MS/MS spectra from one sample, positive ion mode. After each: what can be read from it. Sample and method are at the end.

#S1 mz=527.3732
1. (109.102,26) C8H13+
2. (147.117,34) C11H15+
3. (159.117,32) C12H15+
4. (187.148,46) C14H19+
5. (189.164,100) C14H21+
6. (191.180,46) C14H23+
7. (201.164,25) C15H21+
8. (203.180,37) C15H23+
9. (215.180,37) C16H23+
10. (423.362,27) C30H47O+
What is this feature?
Ion formula C33H51O5+; adduct and structure open. Estimated probability 0.98. Observed at 491 s.

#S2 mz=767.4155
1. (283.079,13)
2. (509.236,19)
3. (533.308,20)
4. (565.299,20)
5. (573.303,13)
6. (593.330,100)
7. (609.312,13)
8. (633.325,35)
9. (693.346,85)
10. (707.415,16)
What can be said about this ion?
No confident match or formula. Observed at 491 s.

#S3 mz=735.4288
1. (495.344,6) C30H48NaO4+
2. (511.375,10) C31H52NaO4+
3. (555.367,19) C32H52NaO6+
4. (555.516,8)
5. (571.397,10)
6. (615.387,42)
7. (631.417,5) C35H60NaO8+
8. (657.401,4)
9. (675.408,60) C36H60NaO10+ (loss of C2H4O2)
10. (735.428,100) precursor
What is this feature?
Likely formula C38H64O12 ([M+Na]+, ion C38H64NaO12+). Estimated probability 0.92. Observed at 493 s.

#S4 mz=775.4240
1. (475.317,4) C30H44NaO3+
2. (491.350,15) C31H48NaO3+
3. (535.340,21) C32H48NaO5+
4. (551.372,15)
5. (595.361,53) C34H52NaO7+
6. (611.393,7)
7. (655.382,70)
8. (671.412,3)
9. (715.403,70) C38H60NaO11+ (loss of C2H4O2)
10. (775.424,100) precursor
Identity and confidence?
Likely formula C40H64O13 ([M+Na]+, ion C40H64NaO13+). Estimated probability 0.95. Observed at 493 s.

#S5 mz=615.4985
1. (81.071,14) C6H9+
2. (95.086,13) C7H11+
3. (109.102,11) C8H13+
4. (121.102,9) C9H13+
5. (135.117,9) C10H15+
6. (261.222,15) C18H29O+
7. (335.258,13) C21H35O3+
8. (337.274,19) C21H37O3+
9. (597.488,18) C39H65O4+ (loss of H2O)
10. (615.498,100) precursor
Which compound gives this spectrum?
Likely formula C39H66O5 ([M+H]+, ion C39H67O5+). Likely class: Glycerolipids. Estimated probability 0.96. Observed at 494 s.

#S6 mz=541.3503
1. (424.950,1)
2. (438.966,1)
3. (452.984,1)
4. (470.992,1)
5. (481.329,22) C29H46NaO4+ (loss of C2H4O2)
6. (541.351,100) precursor
Annotation?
Ion formula C31H50NaO6+; adduct and structure open. Estimated probability 0.96. Observed at 497 s.
Candidates for C31H50O6 [M+Na]+, with the chance of each: 14% CC(=O)OC1CCC2(C)C(=CC(=O)C3C2C(O)CC2(C)C(C(C)CCC(CCO)C(C)C)CC(O)C32)C1; 4% CCC(CCC(C)C1CC(O)C2C3C(=O)C=C4CC(OC(C)=O)CCC4(C)C3C(O)CC12C)C(C)CO; 82% none of these

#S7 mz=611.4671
1. (81.071,19) C6H9+
2. (95.086,18) C7H11+
3. (121.101,17) C9H13+
4. (147.117,19) C11H15+
5. (161.133,18) C12H17+
6. (241.195,17)
7. (259.206,34) C18H27O+
8. (333.243,21) C21H33O3+
9. (335.258,38) C21H35O3+
10. (611.470,100) precursor
Annotation?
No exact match. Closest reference: DG 36:6 ([M+H]+ 613.4827), shifted by -2.0157 (-H2). (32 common, 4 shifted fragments) So [M+H]+ of C39H62O5. Most simply two fewer hydrogens (one more ring or double bond), position undetermined. The scaffold is a hypothesis. Observed at 497 s.

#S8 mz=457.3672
1. (121.101,55) C9H13+
2. (187.148,25) C14H19+
3. (189.164,40) C14H21+
4. (191.179,25) C14H23+
5. (207.174,42) C14H23O+
6. (231.174,40) C16H23O+
7. (283.242,100) C21H31+
8. (301.252,22) C21H33O+
9. (439.357,25) C30H47O2+ (loss of H2O)
10. (457.368,83) precursor
What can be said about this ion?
Ion formula C30H49O3+; adduct and structure open. Estimated probability 0.99. Observed at 498 s.

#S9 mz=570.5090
1. (60.045,67) C2H6NO+
2. (245.227,10) C18H29+
3. (262.253,56) C18H32N+
4. (263.237,13) C18H31O+
5. (272.258,13) C16H34NO2+
6. (280.264,57) C18H34NO+
7. (298.274,28) C18H36NO2+
8. (534.489,24) C34H64NO3+ (loss of 2 H2O)
9. (552.499,100) C34H66NO4+ (loss of H2O)
10. (570.511,9) precursor
What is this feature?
Ion formula C34H68NO5+; adduct and structure open. Estimated probability 1.00. Observed at 500 s.

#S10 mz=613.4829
1. (81.071,16) C6H9+
2. (95.086,16) C7H11+
3. (109.102,13) C8H13+
4. (135.117,11) C10H15+
5. (259.206,14) C18H27O+
6. (261.222,16) C18H29O+
7. (335.258,23) C21H35O3+
8. (337.274,15) C21H37O3+
9. (595.472,14) C39H63O4+ (loss of H2O)
10. (613.483,100) precursor
Identity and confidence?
Likely formula C39H64O5 ([M+H]+, ion C39H65O5+). Likely class: Glycerolipids. Estimated probability 0.98. Observed at 504 s.

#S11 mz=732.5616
1. (60.045,29) C2H6NO+
2. (245.226,6) C18H29+
3. (262.253,29) C18H32N+
4. (263.237,10) C18H31O+
5. (272.259,10) C16H34NO2+
6. (280.264,33) C18H34NO+
7. (298.274,15) C18H36NO2+
8. (534.488,20) C34H64NO3+
9. (552.499,100) C34H66NO4+
10. (570.509,30) C34H68NO5+
Identity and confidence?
Likely formula C40H77NO10 ([M+H]+, ion C40H78NO10+). Estimated probability 0.99. Observed at 505 s.

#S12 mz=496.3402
1. (86.097,5) C5H12N+
2. (104.107,85) C5H14NO+
3. (184.073,100) C5H15NO4P+
4. (258.110,2)
5. (313.274,3)
6. (478.330,18) C24H49NO6P+ (loss of H2O)
7. (496.340,69) precursor
Which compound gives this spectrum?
LPC 16:0, C24H50NO7P, [M+H]+; lysophosphatidylcholine by its class-specific fragments. Observed at 506 s.

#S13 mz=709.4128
1. (69.046,11)
2. (263.089,11) C12H16NaO5+
3. (317.179,7)
4. (323.110,26) C14H20NaO7+
5. (383.131,22) C16H24NaO9+
6. (485.362,6)
7. (529.350,9) C30H50NaO6+
8. (589.371,26)
9. (649.392,45) C34H58NaO10+ (loss of C2H4O2)
10. (709.413,100) precursor
Which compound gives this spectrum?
Likely formula C36H62O12 ([M+Na]+, ion C36H62NaO12+). Estimated probability 0.98. Observed at 506 s.

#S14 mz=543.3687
1. (95.086,26) C7H11+
2. (121.101,68) C9H13+
3. (127.076,28) C7H11O2+
4. (187.148,35) C14H19+
5. (189.164,48) C14H21+
6. (191.180,36) C14H23+
7. (231.174,39) C16H23O+
8. (283.242,100) C21H31+
9. (421.347,34) C30H45O+
10. (439.357,40) C30H47O2+
Best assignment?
Ion formula C33H51O6+; adduct and structure open. This ion alone may not settle the call. Estimated probability 0.90. Observed at 507 s.

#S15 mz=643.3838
1. (317.179,1)
2. (479.350,17)
3. (539.371,36)
4. (583.361,6) C33H52NaO7+ (loss of C2H4O2)
5. (599.392,29) C34H56NaO7+ (loss of CO2)
6. (613.940,1)
7. (643.381,100) precursor
Best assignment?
Likely formula C35H56O9 ([M+Na]+, ion C35H56NaO9+). Estimated probability 0.99. Observed at 507 s.
Candidates for C35H56O9 [M+Na]+, with the chance of each: 24% CC(=O)OC1CC2C3(C)CCC(OC(=O)CC(=O)O)C(C)(C)C3CCC2(C)C2(C)CCC(O)(C3(C)CCC(C(C)(C)O)O3)C12; 76% none of these

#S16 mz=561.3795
1. (95.086,14) C7H11+
2. (121.101,41) C9H13+
3. (187.148,17) C14H19+
4. (189.164,26) C14H21+
5. (191.179,17) C14H23+
6. (231.174,28) C16H23O+
7. (283.242,100) C21H31+
8. (421.347,31) C30H45O+
9. (439.357,73) C30H47O2+
10. (543.369,41) C33H51O6+ (loss of H2O)
What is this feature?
Ion formula C33H53O7+; adduct and structure open. Estimated probability 0.93. Observed at 508 s.

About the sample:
Sample origin: Betula populifolia
Acquired on: Orbitrap Fusion
Material: stem
Setting: botanical garden, adult live plants
Data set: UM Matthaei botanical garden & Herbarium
Tags: Plant peptides
